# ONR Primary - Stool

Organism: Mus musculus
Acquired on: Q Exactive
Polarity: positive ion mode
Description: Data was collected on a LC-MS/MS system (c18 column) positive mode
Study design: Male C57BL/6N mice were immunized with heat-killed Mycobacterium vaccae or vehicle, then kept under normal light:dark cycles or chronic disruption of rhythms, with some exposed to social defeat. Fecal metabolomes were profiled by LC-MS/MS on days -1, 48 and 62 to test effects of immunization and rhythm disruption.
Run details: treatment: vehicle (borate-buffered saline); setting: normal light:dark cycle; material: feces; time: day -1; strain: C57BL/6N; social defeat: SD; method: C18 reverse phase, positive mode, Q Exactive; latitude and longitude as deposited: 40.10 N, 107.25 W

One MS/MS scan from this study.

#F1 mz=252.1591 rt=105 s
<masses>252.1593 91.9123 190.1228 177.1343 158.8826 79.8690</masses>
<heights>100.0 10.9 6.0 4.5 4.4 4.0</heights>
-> No annotation.
